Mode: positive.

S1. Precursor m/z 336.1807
+++, above 40% of base peak at m/z 109.0649 [C7H9O+],70.0653 [C4H8N+],318.1701 [C18H24NO4+ (H2O lost)].
++, 10-40% at m/z 336.1804 [precursor],153.0911 [C9H13O2+],147.0805 [C10H11O+],176.1071 [C11H14NO+],250.1803 [C15H24NO2+ (C3H2O3 lost)],194.1177 [C11H16NO2+],123.0805 [C8H11O+],140.1071 [C8H14NO+],222.1490 [C13H20NO2+],122.0966 [C8H12N+],236.1283 [C13H18NO3+].
+, below 10% at m/z 254.1390 [C13H20NO4+ (C5H6O lost)],138.0915 [C8H12NO+],319.1727,105.0700 [C8H9+],135.0806 [C9H11O+],95.0492 [C6H7O+],95.0856 [C7H11+],81.0700 [C6H9+].
Result: Ion C18H26NO5+, likely [M+H]+ of C18H25NO5; structure open. Observed at 241 s.

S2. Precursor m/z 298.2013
+++, above 40% of base peak at m/z 100.0758 [C5H10NO+],298.2007 [precursor],280.1906 [C16H26NO3+ (H2O lost)],84.0808 [C5H10N+].
++, 10-40% at m/z 100.0394 [C4H6NO2+],249.1025,262.1803 [C16H24NO2+ (2 H2O lost)],125.0962 [C8H13O+],181.1225 [C11H17O2+],128.0707 [C6H10NO2+],102.0915 [C5H12NO+],70.0653 [C4H8N+],223.0867,118.0499 [C4H8NO3+],71.0493 [C4H7O+],81.0700 [C6H9+],281.1286,95.0856 [C7H11+],97.1013 [C7H13+],138.0914 [C8H12NO+],198.1124 [C10H16NO3+],156.0656 [C7H10NO3+].
Result: Ion formula C16H28NO4+; adduct and structure open. Observed at 243 s.
Chance of each structure for C16H27NO4 [M+H]+: CC=CCCCCC(=O)C(C)C(=O)N1CCCC1C(O)O (in silico) (9%) | CC(C(=O)CCCCC=CCO)C(=O)N1CCCC1CO (in silico) (3%) | not listed (88%)

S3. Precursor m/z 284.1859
+++, above 40% of base peak at m/z 142.0863 [C7H12NO2+],284.1857 [precursor],126.0914 [C7H12NO+].
++, 10-40% at m/z 86.0601 [C4H8NO+],70.0652 [C4H8N+].
+, below 10% at m/z 266.1753 [C15H24NO3+ (H2O lost)],268.0969,248.1646 [C15H22NO2+ (2 H2O lost)],214.0737,68.0496 [C4H6N+],181.1223 [C11H17O2+],143.0897,153.1276,81.0699,125.0961,197.1172,95.0855,220.1696,206.1541,107.0856,135.1169,151.1118.
Result: Ion formula C15H26NO4+; adduct and structure open. Observed at 233 s.

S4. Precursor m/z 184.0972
+++, above 40% of base peak at m/z 166.0863 [C9H12NO2+ (H2O lost)],184.0969 [precursor].
++, 10-40% at m/z 139.0755 [C8H11O2+ (CH3NO lost)],96.0444 [C5H6NO+ (C4H8O2 lost)],167.1068,125.0598 [C7H9O2+ (C2H5NO lost)],139.1118,72.0809 [C4H10N+],167.0704 [C9H11O3+ (NH3 lost)],100.0758 [C5H10NO+ (C4H4O2 lost)],70.0653 [C4H8N+].
+, below 10% at m/z 167.0898,138.0914 [C8H12NO+ (CH2O2 lost)],115.0391 [C5H7O3+ (C4H7N lost)],107.0856 [C8H11+ (CH3NO3 lost)],149.0962,121.1013,57.0702,81.0700,157.0861,83.0491,97.0649.
Result: Ion formula C9H14NO3+; adduct and structure open. Observed at 230 s.

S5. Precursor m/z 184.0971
+++, above 40% of base peak at m/z 166.0863 [C9H12NO2+ (H2O lost)],184.0969 [precursor].
++, 10-40% at m/z 139.0755 [C8H11O2+ (CH3NO lost)],125.0598 [C7H9O2+ (C2H5NO lost)],96.0444 [C5H6NO+ (C4H8O2 lost)],167.0703 [C9H11O3+ (NH3 lost)].
+, below 10% at m/z 70.0652 [C4H8N+],138.0914 [C8H12NO+ (CH2O2 lost)],167.0896,72.0809 [C4H10N+],100.0757 [C5H10NO+ (C4H4O2 lost)],167.1067,115.0390 [C5H7O3+ (C4H7N lost)],81.0700,139.1117,157.0862,121.1012,97.0648,83.0492,95.0856,142.0864,121.0648.
Result: Ion C9H14NO3+, likely [M+H]+ of C9H13NO3; structure open. Observed at 241 s.
Chance of each structure for C9H13NO3 [M+H]+: 3-Aipta, CC(=O)C1=C(O)C(C(C)C)NC1=O (16%) | not listed (84%)

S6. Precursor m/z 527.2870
+++, above 40% of base peak at m/z 136.0758 [C8H10NO+],329.1494 [C18H21N2O4+].
++, 10-40% at m/z 72.0808 [C4H10N+],171.1492 [C9H19N2O+],199.1442 [C10H19N2O2+].
+, below 10% at m/z 166.0863 [C9H12NO2+],235.1442 [C13H19N2O2+],362.2071 [C19H28N3O4+],137.0793,330.1524,120.0808,263.1392,312.1230,317.1863,206.0813.
Result: Ion C28H39N4O6+, likely [M+H]+ of C28H38N4O6; structure open. Class: Polypeptides. Observed at 234 s.
Chance of each structure for C28H38N4O6 [M+H]+: CC(C)C(N)C(=O)NC(C(=O)NC(Cc1ccc(O)cc1)C(=O)NC(Cc1ccccc1)C(=O)O)C(C)C (in silico) (20%) | not listed (80%)

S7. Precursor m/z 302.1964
+++, above 40% of base peak at m/z 86.0601 [C4H8NO+],266.1752 [C15H24NO3+ (2 H2O lost)],102.0550 [C4H8NO2+],284.1863 [C15H26NO4+ (H2O lost)],95.0856 [C7H11+],81.0699 [C6H9+],109.1012 [C8H13+],147.1169 [C11H15+],84.0444 [C4H6NO+],137.1326 [C10H17+].
++, 10-40% at m/z 85.0284 [C4H5O2+],165.1275 [C11H17O+],107.0856 [C8H11+],194.1541 [C12H20NO+],105.0699 [C8H9+],83.0855 [C6H11+],127.1118 [C8H15O+],67.0544 [C5H7+],284.2217,69.0700 [C5H9+],128.0342 [C5H6NO3+],125.0962 [C8H13O+].
Result: Ion C15H28NO5+, likely [M+H]+ of C15H27NO5; structure open. Observed at 244 s.

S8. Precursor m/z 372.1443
+++, above 40% of base peak at m/z 372.1441 [precursor],228.0657 [C13H10NO3+],284.1281 [C17H18NO3+ (C3H4O3 lost)].
++, 10-40% at m/z 200.0709 [C12H10NO2+],330.1337 [C18H20NO5+ (C2H2O lost)],226.0864 [C14H12NO2+],354.1339 [C20H20NO5+ (H2O lost)],252.1019 [C16H14NO2+],312.1228 [C18H18NO4+ (C2H4O2 lost)],266.1177 [C17H16NO2+],256.1334 [C16H18NO2+],176.0707 [C10H10NO2+].
+, below 10% at m/z 202.0863 [C12H12NO2+],336.1232 [C20H18NO4+ (2 H2O lost)],270.1123 [C16H16NO3+],188.0708 [C11H10NO2+],270.0763 [C15H12NO4+],129.0547 [C6H9O3+],70.0653 [C4H8N+],285.1319,147.0653 [C6H11O4+],229.0690.
Result: Ion C20H22NO6+, likely [M+H]+ of C20H21NO6; structure open. Observed at 244 s.

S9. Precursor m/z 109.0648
+++, above 40% of base peak at m/z 109.0648 [precursor],81.0699 [C6H9+ (CO lost)].
++, 10-40% at m/z 79.0543 [C6H7+ (CH2O lost)].
+, below 10% at m/z 67.0544 [C5H7+ (C2H2O lost)],87.0040,91.0543 [C7H7+ (H2O lost)],53.0390 [C4H5+ (C3H4O lost)],82.0732,55.0182 [C3H3O+ (C4H6 lost)],65.0388,80.0576,81.0336.
Result: Ion formula C7H9O+; adduct and structure open. Possibly formed in the source. Observed at 234 s.

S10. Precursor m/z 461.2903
+++, above 40% of base peak at m/z 443.2791 [C27H39O5+ (H2O lost)],461.2902 [precursor],113.0597 [C6H9O2+],85.0648 [C5H9O+],301.1799 [C19H25O3+],295.2056 [C21H27O+],385.2375 [C24H33O4+ (C3H8O2 lost)].
++, 10-40% at m/z 265.1588,425.2686 [C27H37O4+ (2 H2O lost)],407.2578 [C27H35O3+ (3 H2O lost)],283.1694 [C19H23O2+],109.0649 [C7H9O+],95.0492 [C6H7O+],67.0544 [C5H7+],444.2827,313.2169 [C21H29O2+],389.2475 [C27H33O2+ (H8O4 lost)],97.0649 [C6H9O+],159.1168 [C12H15+],123.0805 [C8H11O+].
+, below 10% at m/z 367.2267 [C24H31O3+ (C3H10O3 lost)],349.2163 [C24H29O2+].
Result: Ion formula C27H41O6+; adduct and structure open. Observed at 227 s.

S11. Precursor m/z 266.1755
+++, above 40% of base peak at m/z 70.0652 [C4H8N+],248.1646 [C15H22NO2+ (H2O lost)],96.0444 [C5H6NO+].
++, 10-40% at m/z 266.1752 [precursor],123.0805 [C8H11O+],223.0867,180.1017 [C10H14NO2+ (C5H10O lost)],95.0856 [C7H11+],152.0706 [C8H10NO2+],197.1173 [C11H17O3+ (C4H7N lost)],179.1067 [C11H15O2+ (C4H9NO lost)],141.0911 [C8H13O2+].
+, below 10% at m/z 81.0699 [C6H9+],113.0961 [C7H13O+],151.1118 [C10H15O+],249.1681,246.1438,224.1044,225.1121,68.0496,71.0491,133.1013.
Result: Ion formula C15H24NO3+; adduct and structure open. Observed at 229 s.

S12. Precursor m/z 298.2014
+++, above 40% of base peak at m/z 280.1907 [C16H26NO3+ (H2O lost)],84.0808 [C5H10N+],262.1802 [C16H24NO2+ (2 H2O lost)],102.0914 [C5H12NO+].
++, 10-40% at m/z 128.0706 [C6H10NO2+],123.0805 [C8H11O+],281.1941.
+, below 10% at m/z 95.0856 [C7H11+],200.1283 [C10H18NO3+ (C6H10O lost)],85.0648 [C5H9O+],140.1071 [C8H14NO+],263.1836,298.2011 [precursor],70.0652,182.1177,81.0699,67.0544,56.0498,100.0758.
Result: Ion C16H28NO4+, likely [M+H]+ of C16H27NO4; structure open. Class: Pyrrolidines. Observed at 232 s.

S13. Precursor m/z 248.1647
+++, above 40% of base peak at m/z 96.0444 [C5H6NO+],180.1020 [C10H14NO2+ (C5H8 lost)],70.0653 [C4H8N+],248.1647 [precursor],81.0700 [C6H9+].
++, 10-40% at m/z 123.0805 [C8H11O+],95.0856 [C7H11+],152.0707 [C8H10NO2+ (C7H12 lost)].
+, below 10% at m/z 179.1068 [C11H15O2+ (C4H7N lost)],168.1021 [C9H14NO2+ (C6H8 lost)],181.1056,79.0543 [C6H7+],133.1013,68.0496,83.0492,151.1119,230.1541,97.0477.
Result: Ion formula C15H22NO2+; adduct and structure open. Class: Organooxygen compounds. Observed at 246 s.

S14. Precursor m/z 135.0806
+++, above 40% of base peak at m/z 107.0856 [C8H11+ (CO lost)],135.0807 [precursor],79.0543 [C6H7+ (C3H4O lost)].
++, 10-40% at m/z 93.0700 [C7H9+ (C2H2O lost)],117.0699 [C9H9+ (H2O lost)],91.0543 [C7H7+ (C2H4O lost)],105.0700 [C8H9+ (CH2O lost)],115.0543,107.0492 [C7H7O+ (C2H4 lost)],69.0337 [C4H5O+ (C5H6 lost)],55.0182 [C3H3O+ (C6H8 lost)],109.0649 [C7H9O+ (C2H2 lost)].
+, below 10% at m/z 95.0492 [C6H7O+ (C3H4 lost)],108.0888,119.0856,67.0544,119.0606,80.0577,118.0734,55.0546,81.0699.
Result: Ion formula C9H11O+; adduct and structure open. Observed at 240 s.

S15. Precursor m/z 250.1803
+++, above 40% of base peak at m/z 70.0652 [C4H8N+],96.0444 [C5H6NO+],250.1803 [precursor].
++, 10-40% at m/z 125.0962 [C8H13O+],126.0914 [C7H12NO+],97.1012 [C7H13+],107.0856 [C8H11+].
+, below 10% at m/z 232.1697 [C15H22NO+ (H2O lost)],79.0543 [C6H7+],180.1020 [C10H14NO2+ (C5H10 lost)],81.0700 [C6H9+],55.0546 [C4H7+],152.0707 [C8H10NO2+ (C7H14 lost)],67.0544 [C5H7+],68.0497,181.1225,135.1169,97.0478,163.1118,71.0686.
Result: Ion formula C15H24NO2+; adduct and structure open. Class: Organooxygen compounds. Observed at 236 s.

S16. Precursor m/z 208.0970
+++, above 40% of base peak at m/z 108.0444 [C6H6NO+],180.1019 [C10H14NO2+ (CO lost)],101.0598 [C5H9O2+],208.0968 [precursor].
++, 10-40% at m/z 120.0808 [C8H10N+ (C3H4O3 lost)],122.0601 [C7H8NO+ (C4H6O2 lost)],55.0546 [C4H7+],162.0913 [C10H12NO+ (CH2O2 lost)],150.0914 [C9H12NO+ (C2H2O2 lost)],80.0495 [C5H6N+],83.0491 [C5H7O+],148.0756 [C9H10NO+ (C2H4O2 lost)].
+, below 10% at m/z 134.0965 [C9H12N+ (C2H2O3 lost)],59.0494 [C3H7O+],94.0651 [C6H8N+],68.0496 [C4H6N+],109.0478,181.1056,190.0862,149.0963,84.9597,178.0860.
Result: Ion formula C11H14NO3+; adduct and structure open. Observed at 233 s.
Chance of each structure: 5-[2-formyl-5-(hydroxymethyl)pyrrol-1-yl]pentanoic acid, O=Cc1ccc(CO)n1CCCCC(=O)O as [M+H-H2O]+ (in silico) (6%) | CC(C)C1C(=O)OCc2ccc(C=O)n21 as [M+H]+ (6%) | CC(CC(=O)O)Cn1c(C=O)ccc1CO as [M+H-H2O]+ (in silico) (3%) | not listed (85%)

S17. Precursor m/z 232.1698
+++, above 40% of base peak at m/z 232.1697 [precursor],107.0856 [C8H11+],96.0444 [C5H6NO+].
++, 10-40% at m/z 135.1169 [C10H15+ (C5H7NO lost)],70.0653 [C4H8N+],163.1118 [C11H15O+ (C4H7N lost)],79.0543 [C6H7+],93.0700 [C7H9+],105.0700 [C8H9+],68.0496 [C4H6N+],148.0394,204.1022,214.1227.
+, below 10% at m/z 81.0700 [C6H9+],126.0914 [C7H12NO+],95.0856 [C7H11+],72.0809 [C4H10N+],214.0862,145.1012 [C11H13+ (C4H9NO lost)],134.0966 [C9H12N+ (C6H10O lost)],188.1069 [C12H14NO+ (C3H8 lost)],67.0544 [C5H7+].
Result: Ion formula C15H22NO+; adduct and structure open. Observed at 229 s.

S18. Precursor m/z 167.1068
+++, above 40% of base peak at m/z 139.1118 [C9H15O+ (CO lost)],69.0700 [C5H9+ (C5H6O2 lost)],107.0855 [C8H11+ (C2H4O2 lost)].
++, 10-40% at m/z 97.1012 [C7H13+ (C3H2O2 lost)],167.1066 [precursor],149.0961 [C10H13O+ (H2O lost)],121.1012 [C9H13+ (CH2O2 lost)],93.0699 [C7H9+ (C3H6O2 lost)],95.0855 [C7H11+ (C3H4O2 lost)].
+, below 10% at m/z 55.0545 [C4H7+],81.0699 [C6H9+ (C4H6O2 lost)],79.0543 [C6H7+ (C4H8O2 lost)],140.1151,105.0700 [C8H9+ (C2H6O2 lost)],111.1168 [C8H15+ (C2O2 lost)],85.0284 [C4H5O2+ (C6H10 lost)],55.0182 [C3H3O+],111.0441 [C6H7O2+ (C4H8 lost)],125.0961 [C8H13O+ (C2H2O lost)],84.9597,83.0491,120.0809.
Result: Ion formula C10H15O2+; adduct and structure open. Observed at 227 s.

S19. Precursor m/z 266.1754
+++, above 40% of base peak at m/z 70.0653 [C4H8N+],266.1753 [precursor],96.0444 [C5H6NO+].
++, 10-40% at m/z 95.0856 [C7H11+],248.1647 [C15H22NO2+ (H2O lost)],86.0601 [C4H8NO+],180.1020 [C10H14NO2+ (C5H10O lost)],123.0805 [C8H11O+].
+, below 10% at m/z 81.0700 [C6H9+],152.0707 [C8H10NO2+],197.1175 [C11H17O3+ (C4H7N lost)],141.0911 [C8H13O2+],179.1069 [C11H15O2+ (C4H9NO lost)],222.1490,151.1118,230.1540,113.0962,159.1017,133.1014,192.1384,249.1685,68.0496.
Result: Ion formula C15H24NO3+; adduct and structure open. Class: Organooxygen compounds. Observed at 245 s.

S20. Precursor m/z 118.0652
+++, above 40% of base peak at m/z 118.0652 [precursor],91.0543 [C7H7+ (HCN lost)].
++, 10-40% at m/z 95.0492,72.0809,53.0390 [C4H5+ (C4H3N lost)].
+, below 10% at m/z 105.0448,60.0446,115.0540,100.0392,55.0545,58.0654,72.0445,59.0732,101.0597,69.0335,57.0702,79.0544,77.0384.
Result: Ion formula C8H8N+; adduct and structure open. Possibly formed in the source. Observed at 226 s.

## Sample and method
Study organism: Alternaria
Mass spectrometer: Q Exactive
Study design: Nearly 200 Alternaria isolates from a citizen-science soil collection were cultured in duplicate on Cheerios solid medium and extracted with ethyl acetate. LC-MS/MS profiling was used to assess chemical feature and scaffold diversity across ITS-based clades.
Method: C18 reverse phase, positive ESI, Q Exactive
Extract: ethyl acetate
Material: fungal culture extract
Time: 3 weeks
Title: Chemical and Genetic Fungal Diversity
Tags: LCMS, ALTERNARIA
